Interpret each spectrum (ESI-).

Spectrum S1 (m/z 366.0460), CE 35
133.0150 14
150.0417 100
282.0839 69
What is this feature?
No annotation. It comes off at 302 s.

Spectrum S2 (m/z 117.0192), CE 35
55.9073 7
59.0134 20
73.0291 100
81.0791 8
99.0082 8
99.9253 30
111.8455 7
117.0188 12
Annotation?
Composition C4H5O4-; not identified further. Estimated probability 1.00. It comes off at 322 s.
Peak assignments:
- m/z 117.0188 C4H5O4- (precursor)
- m/z 99.0082 C4H3O3-
- m/z 73.0291 C3H5O2-
- m/z 59.0134 C2H3O2-

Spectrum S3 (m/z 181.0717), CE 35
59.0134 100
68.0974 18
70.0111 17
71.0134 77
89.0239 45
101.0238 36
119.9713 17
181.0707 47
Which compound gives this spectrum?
Composition C6H13O6-; not identified further. Class: Organooxygen compounds. Estimated probability 1.00. It comes off at 325 s.
Peak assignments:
- m/z 181.0707 C6H13O6- (precursor)
- m/z 101.0238 C4H5O3-
- m/z 89.0239 C3H5O3-
- m/z 71.0134 C3H3O2-
- m/z 59.0134 C2H3O2-

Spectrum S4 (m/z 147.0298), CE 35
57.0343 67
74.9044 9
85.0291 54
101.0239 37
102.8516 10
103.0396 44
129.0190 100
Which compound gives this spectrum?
Neutral formula C5H8O5 ([M-H]-); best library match 2-Hydroxyglutaric acid, SMILES O=C(O)CCC(O)C(=O)O. Ambiguous: 3-Hydroxyglutaric acid (O=C(O)CC(O)CC(=O)O) fits too. Compound class: Organic acids and derivatives > Hydroxy acids and derivatives. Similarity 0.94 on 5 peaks. It comes off at 330 s.
Peak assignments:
- m/z 129.0190 C5H5O4-
- m/z 103.0396 C4H7O3-
- m/z 101.0239 C4H5O3-
- m/z 85.0291 C4H5O2-
- m/z 57.0343 C3H5O-

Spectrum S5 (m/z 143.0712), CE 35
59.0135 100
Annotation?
Composition C7H11O3-; not identified further. Estimated probability 0.94. It comes off at 354 s.
Peak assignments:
- m/z 59.0135 C2H3O2-

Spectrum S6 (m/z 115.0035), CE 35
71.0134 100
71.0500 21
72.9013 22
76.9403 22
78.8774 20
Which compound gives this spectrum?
Ion C4H3O4-, likely [M-H]- of C4H4O4; structure open. Estimated probability 0.92. It comes off at 365 s.
Peak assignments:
- m/z 71.0134 C3H3O2-
Chance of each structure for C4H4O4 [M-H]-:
- Fumaric acid, O=C(O)C=CC(=O)O: 0.26
- other: 0.74

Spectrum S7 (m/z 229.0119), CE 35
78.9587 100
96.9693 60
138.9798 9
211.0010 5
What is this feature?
Composition C5H10O8P-; not identified further. Estimated probability 1.00. It comes off at 367 s.
Peak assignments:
- m/z 211.0010 C5H8O7P-
- m/z 138.9798 C2H4O5P-
- m/z 96.9693 H2O4P-
- m/z 78.9587 O3P-

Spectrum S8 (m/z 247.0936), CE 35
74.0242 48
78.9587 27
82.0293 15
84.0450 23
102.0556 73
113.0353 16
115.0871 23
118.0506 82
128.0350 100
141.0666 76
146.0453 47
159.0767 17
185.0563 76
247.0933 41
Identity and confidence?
Ion C9H15N2O6-, likely [M-H]- of C9H16N2O6; structure open. Class: Carboxylic acids and derivatives. Estimated probability 0.99. It comes off at 368 s.
Peak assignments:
- m/z 247.0933 C9H15N2O6- (precursor)
- m/z 185.0563 C7H9N2O4-
- m/z 159.0767 C6H11N2O3-
- m/z 146.0453 C5H8NO4-
- m/z 141.0666 C6H9N2O2-
- m/z 128.0350 C5H6NO3-
- m/z 118.0506 C4H8NO3-
- m/z 115.0871 C5H11N2O-
- m/z 113.0353 C4H5N2O2-
- m/z 102.0556 C4H8NO2-
- m/z 84.0450 C4H6NO-
- m/z 82.0293 C4H4NO-
- m/z 74.0242 C2H4NO2-
Chance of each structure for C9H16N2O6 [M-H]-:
- Thr-Glu, CC(O)C(N)C(=O)NC(CCC(=O)O)C(=O)O: 0.18
- Glu-Thr, CC(O)C(NC(=O)C(N)CCC(=O)O)C(=O)O: 0.12
- other: 0.70

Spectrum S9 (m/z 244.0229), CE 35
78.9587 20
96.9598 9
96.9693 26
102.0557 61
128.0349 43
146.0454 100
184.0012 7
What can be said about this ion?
Best ion formula, uncertain: C5H11NO8P-. Class: Carboxylic acids and derivatives. Estimated probability 0.72. It comes off at 368 s.
Peak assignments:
- m/z 184.0012 C3H7NO6P-
- m/z 146.0454 C5H8NO4-
- m/z 128.0349 C5H6NO3-
- m/z 102.0557 C4H8NO2-
- m/z 96.9693 H2O4P-
- m/z 78.9587 O3P-

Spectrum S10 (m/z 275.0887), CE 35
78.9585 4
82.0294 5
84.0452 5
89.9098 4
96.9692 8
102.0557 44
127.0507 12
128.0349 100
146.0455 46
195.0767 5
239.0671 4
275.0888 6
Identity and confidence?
Composition C10H15N2O7-; not identified further. Class: Carboxylic acids and derivatives. Estimated probability 1.00. It comes off at 370 s.
Peak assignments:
- m/z 275.0888 C10H15N2O7- (precursor)
- m/z 239.0671 C10H11N2O5-
- m/z 195.0767 C9H11N2O3-
- m/z 146.0455 C5H8NO4-
- m/z 128.0349 C5H6NO3-
- m/z 127.0507 C5H7N2O2-
- m/z 102.0557 C4H8NO2-
- m/z 84.0452 C4H6NO-
- m/z 82.0294 C4H4NO-

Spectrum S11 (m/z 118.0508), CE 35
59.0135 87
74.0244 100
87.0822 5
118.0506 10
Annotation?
Ion C4H8NO3-, likely [M-H]- of C4H9NO3; structure open. Estimated probability 0.93. It comes off at 370 s.
Peak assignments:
- m/z 118.0506 C4H8NO3- (precursor)
- m/z 74.0244 C2H4NO2-
- m/z 59.0135 C2H3O2-
Chance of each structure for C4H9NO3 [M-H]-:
- .gamma.-Amino-.beta.-hydroxybutyric acid, NCC(O)CC(=O)O: 0.26
- other: 0.74

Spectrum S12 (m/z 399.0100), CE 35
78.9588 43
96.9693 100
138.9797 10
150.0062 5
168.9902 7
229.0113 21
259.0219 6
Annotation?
Ion C8H17O14P2-, likely [M-H]- of C8H18O14P2; structure open. Class: Organooxygen compounds. Estimated probability 0.97. It comes off at 374 s.
Peak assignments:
- m/z 259.0219 C6H12O9P-
- m/z 229.0113 C5H10O8P-
- m/z 168.9902 C3H6O6P-
- m/z 138.9797 C2H4O5P-
- m/z 96.9693 H2O4P-
- m/z 78.9588 O3P-
Chance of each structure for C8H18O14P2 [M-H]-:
- O=C(C(O)C(O)COP(=O)(O)O)C(O)C(O)C(O)COP(=O)(O)O (in silico): 0.19
- O=P(O)(O)OCC(O)C(O)C1OC(OP(=O)(O)O)C(O)C(O)C1O: 0.04
- other: 0.77

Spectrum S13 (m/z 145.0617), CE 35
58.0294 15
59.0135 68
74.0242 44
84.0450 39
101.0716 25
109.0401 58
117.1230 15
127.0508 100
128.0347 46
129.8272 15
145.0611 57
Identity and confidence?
Ion C5H9N2O3-, likely [M-H]- of C5H10N2O3; structure open. Estimated probability 0.97. It comes off at 377 s.
Peak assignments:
- m/z 145.0611 C5H9N2O3- (precursor)
- m/z 128.0347 C5H6NO3-
- m/z 127.0508 C5H7N2O2-
- m/z 109.0401 C5H5N2O-
- m/z 101.0716 C4H9N2O-
- m/z 84.0450 C4H6NO-
- m/z 74.0242 C2H4NO2-
- m/z 59.0135 C2H3O2-
- m/z 58.0294 C2H4NO-
Chance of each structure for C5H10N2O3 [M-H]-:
- Glutamine, NC(=O)CCC(N)C(=O)O: 0.32
- 4,4-diamino-5-oxopentanoic acid, NC(N)(C=O)CCC(=O)O: 0.03
- other: 0.65

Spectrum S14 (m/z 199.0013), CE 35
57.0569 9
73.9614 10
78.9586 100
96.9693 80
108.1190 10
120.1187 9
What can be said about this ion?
Ion C4H8O7P-, likely [M-H]- of C4H9O7P; structure open. Estimated probability 1.00. It comes off at 379 s.
Peak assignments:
- m/z 96.9693 H2O4P-
- m/z 78.9586 O3P-
Chance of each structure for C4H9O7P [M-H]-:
- Erythrose 4-phosphate, O=CC(O)C(O)COP(=O)(O)O: 0.27
- Erythrose-4-phosphate, O=C(CO)C(O)COP(=O)(O)O: 0.09
- Erythrulose 1-phosphate, O=C(COP(=O)(O)O)C(O)CO: 0.06
- other: 0.58

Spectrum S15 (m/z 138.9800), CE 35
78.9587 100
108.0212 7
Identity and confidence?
Composition C2H4O5P-; not identified further. Estimated probability 1.00. It comes off at 380 s.
Peak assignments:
- m/z 78.9587 O3P-

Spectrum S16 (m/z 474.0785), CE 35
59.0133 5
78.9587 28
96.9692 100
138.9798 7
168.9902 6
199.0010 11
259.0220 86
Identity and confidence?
Precursor ion composition C11H26NO15P2-; no structure assigned. It comes off at 384 s.
Peak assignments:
- m/z 259.0220 C6H12O9P-
- m/z 199.0010 C4H8O7P-
- m/z 168.9902 C3H6O6P-
- m/z 138.9798 C2H4O5P-
- m/z 96.9692 H2O4P-
- m/z 78.9587 O3P-
- m/z 59.0133 C2H3O2-

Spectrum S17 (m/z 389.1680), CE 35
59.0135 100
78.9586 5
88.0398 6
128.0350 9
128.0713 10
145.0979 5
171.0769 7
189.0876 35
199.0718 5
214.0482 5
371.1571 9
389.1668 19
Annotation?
Ion C15H25N4O8-, likely [M-H]- of C15H26N4O8; structure open. Estimated probability 0.98. It comes off at 386 s.
Peak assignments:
- m/z 389.1668 C15H25N4O8- (precursor)
- m/z 371.1571 C15H23N4O7-
- m/z 199.0718 C8H11N2O4-
- m/z 189.0876 C7H13N2O4-
- m/z 171.0769 C7H11N2O3-
- m/z 145.0979 C6H13N2O2-
- m/z 128.0713 C6H10NO2-
- m/z 128.0350 C5H6NO3-
- m/z 88.0398 C3H6NO2-
- m/z 59.0135 C2H3O2-
Chance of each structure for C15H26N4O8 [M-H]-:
- alanyl-gamma-glutamyl-meso-diaminopimelic acid, CC(N)C(=O)NC(CCC(=O)NC(CCCC(N)C(=O)O)C(=O)O)C(=O)O: 0.45
- CC(N)C(=O)NC(CCC(=O)O)C(=O)NC(CCCC(N)C(=O)O)C(=O)O: 0.17
- other: 0.38

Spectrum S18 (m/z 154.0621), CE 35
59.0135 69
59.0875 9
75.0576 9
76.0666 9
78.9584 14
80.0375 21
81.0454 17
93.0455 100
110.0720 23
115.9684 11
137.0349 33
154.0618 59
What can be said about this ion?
Composition C6H8N3O2-; not identified further. Class: Carboxylic acids and derivatives. Estimated probability 1.00. It comes off at 392 s.
Peak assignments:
- m/z 154.0618 C6H8N3O2- (precursor)
- m/z 137.0349 C6H5N2O2-
- m/z 110.0720 C5H8N3-
- m/z 93.0455 C5H5N2-
- m/z 81.0454 C4H5N2-
- m/z 80.0375 C4H4N2-•
- m/z 59.0135 C2H3O2-

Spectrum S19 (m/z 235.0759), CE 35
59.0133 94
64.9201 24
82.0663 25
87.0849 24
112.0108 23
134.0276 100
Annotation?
Best ion formula, uncertain: C8H15N2O4S-. Estimated probability 0.84. It comes off at 412 s.
Peak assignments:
- m/z 134.0276 C4H8NO2S-
- m/z 82.0663 C5H8N-
- m/z 59.0133 C2H3O2-
Chance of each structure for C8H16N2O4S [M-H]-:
- homolanthionine, NC(CCSCCC(N)C(=O)O)C(=O)O: 0.30
- CC(SC(C)C(N)C(=O)O)C(N)C(=O)O: 0.05
- NC(CCSCCNCC(=O)O)C(=O)O: 0.03
- other: 0.62

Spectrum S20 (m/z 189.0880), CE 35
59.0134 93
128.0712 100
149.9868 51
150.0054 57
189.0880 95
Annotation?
Composition C7H13N2O4-; not identified further. Estimated probability 0.94. It comes off at 416 s.
Peak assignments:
- m/z 189.0880 C7H13N2O4- (precursor)
- m/z 128.0712 C6H10NO2-
- m/z 59.0134 C2H3O2-

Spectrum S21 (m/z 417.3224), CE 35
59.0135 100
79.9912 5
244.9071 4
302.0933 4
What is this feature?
Composition C23H45O6-; not identified further. Estimated probability 0.97. It comes off at 456 s.
Peak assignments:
- m/z 59.0135 C2H3O2-

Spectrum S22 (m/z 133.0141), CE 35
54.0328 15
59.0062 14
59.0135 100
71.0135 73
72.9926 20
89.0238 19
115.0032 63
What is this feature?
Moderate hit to Malic acid, O=C(O)CC(O)C(=O)O; C4H6O5 as [M-H]-. The formula is firmer than the structure. (Organic acids and derivatives / Hydroxy acids and derivatives). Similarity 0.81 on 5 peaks. It comes off at 516 s.
Peak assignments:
- m/z 115.0032 C4H3O4-
- m/z 89.0238 C3H5O3-
- m/z 72.9926 C2HO3-
- m/z 71.0135 C3H3O2-
- m/z 59.0135 C2H3O2-

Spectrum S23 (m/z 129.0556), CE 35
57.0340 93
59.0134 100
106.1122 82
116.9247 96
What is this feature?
Composition C6H9O3-; not identified further. Estimated probability 1.00. It comes off at 638 s.
Peak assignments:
- m/z 59.0134 C2H3O2-
- m/z 57.0340 C3H5O-

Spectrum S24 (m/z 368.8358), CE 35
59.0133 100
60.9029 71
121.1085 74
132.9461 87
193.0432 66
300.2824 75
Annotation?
No confident match or formula. It comes off at 765 s.

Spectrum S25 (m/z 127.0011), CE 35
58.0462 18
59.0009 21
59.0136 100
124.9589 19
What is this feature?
Composition C3H4NaO4-; not identified further. This ion alone may not settle the call. Estimated probability 0.91. It comes off at 807 s.
Peak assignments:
- m/z 59.0136 C2H3O2-

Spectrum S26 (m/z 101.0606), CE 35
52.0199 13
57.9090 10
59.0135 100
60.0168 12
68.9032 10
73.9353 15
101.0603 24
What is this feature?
Composition C5H9O2-; not identified further. Estimated probability 0.91. It comes off at 1338 s.
Peak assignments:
- m/z 101.0603 C5H9O2- (precursor)
- m/z 59.0135 C2H3O2-
Chance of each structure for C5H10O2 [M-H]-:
- Propyl acetate, CCCOC(C)=O: 0.12
- Isopropyl acetate, CC(=O)OC(C)C: 0.12
- Methyl butyrate, CCCC(=O)OC: 0.05
- other: 0.71

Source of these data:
Source: Vibrio cholerae
Acquired on: Thermo Fusion Orbitrap
Method: hilic neg
Material: bacterial cells
Strain: N16961 background
Study: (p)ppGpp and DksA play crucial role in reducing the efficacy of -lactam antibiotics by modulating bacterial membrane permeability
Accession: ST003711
